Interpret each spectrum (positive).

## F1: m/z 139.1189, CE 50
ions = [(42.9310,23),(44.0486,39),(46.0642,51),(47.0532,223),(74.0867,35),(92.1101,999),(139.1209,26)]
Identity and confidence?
No confident match or formula. tR 283 s.

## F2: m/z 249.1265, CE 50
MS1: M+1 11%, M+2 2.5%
ions = [(56.0494,999,"C3H6N+"),(61.0105,688,"C2H5S+"),(72.0806,256,"C4H10N+ valine immonium"),(74.0597,74,"C3H8NO+"),(104.0527,736,"C4H10NS+"),(118.0856,39,"C5H12NO2+"),(136.0758,59,"C8H10NO+"),(155.1178,36,"C8H15N2O+ (C2H6O2S lost)"),(158.0992,41,"C8H16NS+ (C2H5NO3 lost)"),(201.1234,64,"C9H17N2O3+ (CH4S lost)")]
What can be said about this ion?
[M+H]+ of met-val (C10H20N2O3S); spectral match. CSCCC(N)C(=O)NC(C(=O)O)C(C)C. Belongs to Organic acids and derivatives / Carboxylic acids and derivatives. tR 280 s.

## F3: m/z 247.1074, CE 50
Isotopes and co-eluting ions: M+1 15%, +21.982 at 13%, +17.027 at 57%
ions = [(56.0494,67,"C3H6N+"),(68.0493,64,"C4H6N+"),(70.0650,390,"C4H8N+"),(102.0549,132,"C4H8NO2+"),(130.0650,449,"C9H8N+"),(132.0443,137,"C8H6NO+"),(158.0599,999,"C10H8NO+ (C3H7NO2 lost)"),(160.0756,152,"C10H10NO+ (C3H5NO2 lost)"),(201.1021,655,"C12H13N2O+ (CH2O2 lost)"),(247.1075,202,"precursor")]
Best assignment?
C13H15N2O3+; most likely C13H14N2O3 as [M+H]+. No structure assigned. Class: Carboxylic acids and derivatives. tR 294 s.
Structure candidates for C13H14N2O3 [M+H]+, most likely first: CC1NC(C(=O)O)CC12C(=O)Nc1ccccc12 (in silico) 10% | CC1NC(C)C2(OC1=O)C(=O)Nc1ccccc12 (in silico) 3% | none of these 87%

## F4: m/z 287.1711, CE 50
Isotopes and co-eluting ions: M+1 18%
ions = [(70.0650,960,"C4H8N+"),(86.0599,691,"C4H8NO+"),(86.0964,206,"C5H12N+"),(128.0815,305,"C5H10N3O+"),(153.1384,276,"C9H17N2+"),(174.0871,999,"C6H12N3O3+"),(181.1330,372,"C10H17N2O+"),(182.1182,189,"C10H16NO2+"),(227.1390,297,"C11H19N2O3+ (CH4N2O lost)"),(287.1718,248,"precursor")]
What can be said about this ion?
C12H23N4O4+; most likely C12H22N4O4 as [M+H]+. No structure assigned. Class: Carboxylic acids and derivatives. tR 272 s.

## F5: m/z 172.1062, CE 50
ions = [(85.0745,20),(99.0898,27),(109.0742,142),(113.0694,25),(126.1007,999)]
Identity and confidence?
Unknown. tR 292 s.

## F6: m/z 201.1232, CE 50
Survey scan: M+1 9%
ions = [(56.0495,82,"C3H6N+"),(60.0443,505,"C2H6NO+"),(69.0695,131,"C5H9+"),(72.0807,145,"C4H10N+"),(74.0599,210,"C3H8NO+"),(84.0443,71,"C4H6NO+"),(86.0963,999,"C5H12N+"),(87.0553,53,"C3H7N2O+"),(128.1067,140,"C7H14NO+ (C2H3NO2 lost)"),(173.1286,178,"C8H17N2O2+ (CO lost)")]
Best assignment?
Composition C9H17N2O3+; not identified further. tR 274 s.
Structure candidates for C9H16N2O3 [M+H]+, most likely first: Cyclo-(Ile-Ser), CCC(C)C1NC(=O)C(CO)NC1=O 14% | CC(C)CC1N=C(O)C(CO)N=C1O 14% | none of these 72%

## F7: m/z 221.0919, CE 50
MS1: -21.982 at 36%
ions = [(82.0525,92),(94.0649,63,"C6H8N+"),(99.1279,40),(124.9483,36),(130.0649,758,"C9H8N+ (C2H5NO3 lost)"),(132.0441,670,"C8H6NO+ (C3H7NO2 lost)"),(157.0759,297,"C10H9N2+ (CH2O2 + H2O lost)"),(158.0597,999,"C10H8NO+ (CH5NO2 lost)"),(175.0863,784,"C10H11N2O+ (CH2O2 lost)"),(221.0941,58,"precursor")]
What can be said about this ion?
C11H13N2O3+; most likely C11H12N2O3 as [M+H]+. No structure assigned. tR 268 s.
Structure candidates for C11H12N2O3 [M+H]+, most likely first: Oxindolylalanine, NC(CC1C(=O)Nc2ccccc21)C(=O)O 49% | O=C(O)C1CC2c3ccccc3NOC2N1 4% | 2-(3-amino-2-oxo-3,4-dihydro-1H-quinolin-4-yl)acetic acid, NC1C(=O)Nc2ccccc2C1CC(=O)O 4% | O=C(O)C1CC2(O)c3ccccc3NC2N1 3% | none of these 40%

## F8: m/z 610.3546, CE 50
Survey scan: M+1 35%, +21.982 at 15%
ions = [(70.0650,999,"C4H8N+"),(86.0963,25),(127.0865,118,"C6H11N2O+"),(155.0815,81,"C7H11N2O2+"),(183.1490,183,"C10H19N2O+"),(215.1390,87,"C10H19N2O3+"),(226.1189,62,"C10H16N3O3+"),(240.1692,21),(268.1653,26),(272.1609,45)]
Annotation?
Composition C28H48N7O8+; not identified further. Class: Polypeptides. tR 289 s.

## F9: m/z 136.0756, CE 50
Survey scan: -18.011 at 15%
ions = [(91.0541,999,"C7H7+ (CH3NO lost)"),(107.0491,56,"C7H7O+ (CH3N lost)"),(109.0646,21),(118.0647,28),(119.0490,282,"C8H7O+ (NH3 lost)"),(136.0754,290,"precursor")]
What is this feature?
Composition C8H10NO+; not identified further. May be an in-source fragment. tR 279 s.

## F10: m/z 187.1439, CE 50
ions = [(56.0494,999,"C3H6N+"),(58.0650,497,"C3H8N+"),(69.0698,715,"C5H9+"),(70.0650,430,"C4H8N+"),(74.0599,870,"C3H8NO+"),(84.0442,436,"C4H6NO+"),(86.0963,701,"C5H12N+"),(101.0707,602,"C4H9N2O+ (C5H10O lost)"),(124.1119,354,"C8H14N+ (CH5NO2 lost)"),(142.1225,626,"C8H16NO+ (CH3NO lost)")]
What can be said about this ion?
Composition C9H19N2O2+; not identified further. tR 282 s.

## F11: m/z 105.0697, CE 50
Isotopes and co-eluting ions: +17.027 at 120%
ions = [(42.9553,10),(77.0385,117,"C6H5+ (C2H4 lost)"),(79.0540,265,"C6H7+ (C2H2 lost)"),(95.0492,66),(103.0541,209),(105.0697,999,"precursor")]
Which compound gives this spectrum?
Composition C8H9+; not identified further. May be an in-source fragment. tR 296 s.

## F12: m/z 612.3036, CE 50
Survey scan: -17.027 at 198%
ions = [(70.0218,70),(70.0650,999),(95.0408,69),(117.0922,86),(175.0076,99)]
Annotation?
Unknown. tR 284 s.

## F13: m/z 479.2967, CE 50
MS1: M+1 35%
ions = [(70.0650,373,"C4H8N+"),(83.0604,51,"C4H7N2+"),(86.0969,49,"C5H12N+"),(95.0601,143,"C5H7N2+"),(110.0711,999,"C5H8N3+"),(178.1336,310,"C10H16N3+"),(206.1282,46,"C11H16N3O+"),(223.1552,391,"C11H19N4O+"),(229.1545,126,"C11H21N2O3+"),(251.1502,197,"C12H19N4O2+")]
What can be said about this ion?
Composition C23H39N6O5+; not identified further. Class: Polypeptides. tR 271 s.

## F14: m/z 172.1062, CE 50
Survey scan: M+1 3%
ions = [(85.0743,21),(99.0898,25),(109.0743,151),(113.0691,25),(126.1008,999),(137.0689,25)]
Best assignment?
Not annotated. tR 283 s.

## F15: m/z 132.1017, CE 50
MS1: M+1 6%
ions = [(43.0541,25),(44.0494,149,"C2H6N+ (C4H8O2 lost)"),(86.0963,999,"C5H12N+ (CH2O2 lost)"),(132.1015,40,"precursor")]
What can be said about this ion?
Composition C6H14NO2+; not identified further. Class: Carboxylic acids and derivatives. May be an in-source fragment. tR 299 s.

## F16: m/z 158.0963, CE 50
ions = [(44.0494,36),(56.0494,152,"C3H6N+"),(69.0696,32),(70.0649,47,"C4H8N+ (C7H4 lost)"),(112.1119,188),(115.0544,38),(117.0571,57),(130.0648,76,"C9H8N+ (C2H4 lost)"),(143.0729,999,"C10H9N+•"),(158.0963,957,"precursor")]
What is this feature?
Composition C11H12N+; not identified further. May be an in-source fragment. tR 270 s.

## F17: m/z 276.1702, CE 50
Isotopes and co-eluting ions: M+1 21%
ions = [(84.0806,617,"C5H10N+"),(91.0541,999,"C7H7+"),(112.0755,180,"C6H10NO+"),(120.0806,649,"C8H10N+"),(130.0650,145,"C9H8N+"),(175.0863,399,"C10H11N2O+"),(186.1276,131,"C13H16N+ (C2H6N2O2 lost)"),(231.1489,242,"C14H19N2O+ (CH3NO lost)"),(259.1439,999,"C15H19N2O2+ (NH3 lost)"),(276.1700,168,"precursor")]
What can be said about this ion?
Composition C15H22N3O2+; not identified further. Class: Carboxylic acids and derivatives. tR 261 s.

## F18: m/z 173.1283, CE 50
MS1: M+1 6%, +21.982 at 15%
ions = [(44.0494,404,"C2H6N+"),(60.0443,882,"C2H6NO+"),(69.0697,437,"C5H9+"),(72.0807,174,"C4H10N+"),(86.0963,999,"C5H12N+ (C3H5NO2 lost)"),(87.0552,469,"C3H7N2O+ (C5H10O lost)"),(100.1122,143,"C6H14N+ (C2H3NO2 lost)"),(110.0963,234,"C7H12N+ (CH5NO2 lost)"),(114.0913,276,"C6H12NO+ (C2H5NO lost)"),(128.1068,830,"C7H14NO+ (CH3NO lost)")]
Annotation?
Composition C8H17N2O2+; not identified further. tR 270 s.

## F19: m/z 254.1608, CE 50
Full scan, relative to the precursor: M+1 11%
ions = [(70.0650,171,"C4H8N+"),(98.0599,123,"C5H8NO+"),(122.0961,22),(125.0708,173,"C6H9N2O+"),(167.1178,195,"C9H15N2O+ (C2H5N3O lost)"),(194.1286,84,"C10H16N3O+ (CH4N2O lost)"),(195.1126,999,"C10H15N2O2+ (CH5N3 lost)"),(237.1341,35),(254.1610,315,"precursor")]
What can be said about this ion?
Composition C11H20N5O2+; not identified further. Class: Carboxylic acids and derivatives. tR 302 s.

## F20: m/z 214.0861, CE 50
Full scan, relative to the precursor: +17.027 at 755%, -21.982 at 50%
ions = [(70.0650,56),(130.0648,51,"C9H8N+ (C4H4O2 lost)"),(144.0807,38),(154.0650,420,"C11H8N+ (C2H4O2 lost)"),(167.0731,164,"C12H9N+•"),(168.0806,999,"C12H10N+ (CH2O2 lost)"),(169.0885,75),(172.0755,57,"C11H10NO+ (C2H2O lost)"),(196.0757,51,"C13H10NO+ (H2O lost)"),(214.0886,51,"precursor")]
What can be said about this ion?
C13H12NO2+; most likely C13H11NO2 as [M+H]+. No structure assigned. tR 274 s.
Structure candidates for C13H11NO2 [M+H]+, most likely first: 5-(1H-indol-3-yl)penta-2,4-dienoic acid, O=C(O)C=CC=Cc1c[nH]c2ccccc12 7% | 2-(3H-pyrrolo[1,2-a]indol-3-yl)acetic acid, O=C(O)CC1C=Cn2c1cc1ccccc12 5% | none of these 88%

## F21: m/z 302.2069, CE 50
ions = [(69.0698,64,"C5H9+"),(72.0807,265,"C4H10N+"),(82.0525,61),(86.0963,999,"C5H12N+"),(91.0539,49,"C7H7+"),(110.0711,458,"C5H8N3+"),(111.0753,203),(137.0801,74,"C5H13O4+"),(157.1338,77,"C8H17N2O+"),(229.1163,130)]
What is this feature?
C14H28N3O4+; most likely C14H27N3O4 as [M+H]+. No structure assigned. tR 280 s.

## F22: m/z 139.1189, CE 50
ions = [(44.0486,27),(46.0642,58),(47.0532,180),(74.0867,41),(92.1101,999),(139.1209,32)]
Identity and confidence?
Unknown. tR 278 s.

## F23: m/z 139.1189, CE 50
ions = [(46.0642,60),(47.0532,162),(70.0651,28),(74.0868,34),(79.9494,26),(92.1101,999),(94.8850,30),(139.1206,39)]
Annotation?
Unassigned. tR 273 s.

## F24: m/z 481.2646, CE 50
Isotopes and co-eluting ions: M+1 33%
ions = [(55.0541,93,"C4H7+"),(60.0445,106,"C2H6NO+"),(72.0807,999,"C4H10N+"),(86.0963,424,"C5H12N+"),(128.1067,58,"C7H14NO+"),(136.0751,86,"C8H10NO+"),(173.1284,585,"C8H17N2O2+"),(175.0081,100),(178.0865,255,"C10H12NO2+"),(201.1230,298,"C9H17N2O3+")]
Annotation?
Composition C23H37N4O7+; not identified further. Class: Polypeptides. tR 291 s.

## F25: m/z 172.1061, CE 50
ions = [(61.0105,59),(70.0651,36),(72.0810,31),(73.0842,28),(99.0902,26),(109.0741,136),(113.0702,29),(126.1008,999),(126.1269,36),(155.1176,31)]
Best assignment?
No annotation. tR 302 s.

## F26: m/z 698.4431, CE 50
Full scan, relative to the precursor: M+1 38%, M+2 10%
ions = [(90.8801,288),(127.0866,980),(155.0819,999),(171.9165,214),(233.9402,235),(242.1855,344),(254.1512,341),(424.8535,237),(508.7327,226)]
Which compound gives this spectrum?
Not annotated. tR 263 s.

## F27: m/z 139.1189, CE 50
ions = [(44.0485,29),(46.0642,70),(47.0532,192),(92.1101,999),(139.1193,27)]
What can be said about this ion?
No annotation. tR 297 s.

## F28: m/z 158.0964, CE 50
ions = [(43.0542,83,"C3H7+"),(44.0494,137,"C2H6N+"),(56.0494,600,"C3H6N+"),(69.0698,146,"C5H9+ (C6H3N lost)"),(70.0650,166,"C4H8N+ (C7H4 lost)"),(102.0548,91),(112.1119,576),(130.0650,139,"C9H8N+ (C2H4 lost)"),(143.0728,995,"C10H9N+•"),(158.0965,999,"precursor")]
Which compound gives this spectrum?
Composition C11H12N+; not identified further. May be an in-source fragment. tR 293 s.

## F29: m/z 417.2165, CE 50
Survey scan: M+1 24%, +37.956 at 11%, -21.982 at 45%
ions = [(56.0495,44,"C3H6N+"),(61.0107,31),(70.0650,999,"C4H8N+"),(86.0964,146,"C5H12N+"),(104.0529,54,"C4H10NS+"),(153.1022,368,"C8H13N2O+"),(172.1151,38),(201.1054,215,"C9H17N2OS+"),(217.1353,57),(229.1006,102)]
Best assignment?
C18H33N4O5S+; most likely C18H32N4O5S as [M+H]+. No structure assigned. Class: Polypeptides. tR 266 s.

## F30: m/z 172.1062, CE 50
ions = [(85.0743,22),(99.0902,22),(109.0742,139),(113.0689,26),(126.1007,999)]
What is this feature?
No confident match or formula. tR 274 s.

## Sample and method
Organism or sample type: Escherichia coli
Mass spectrometer: Thermo Orbitrap Exploris 240
Strain: clinical isolate
Material: culture supernatant
Dose: 4x MIC
Time: 2 h
Project: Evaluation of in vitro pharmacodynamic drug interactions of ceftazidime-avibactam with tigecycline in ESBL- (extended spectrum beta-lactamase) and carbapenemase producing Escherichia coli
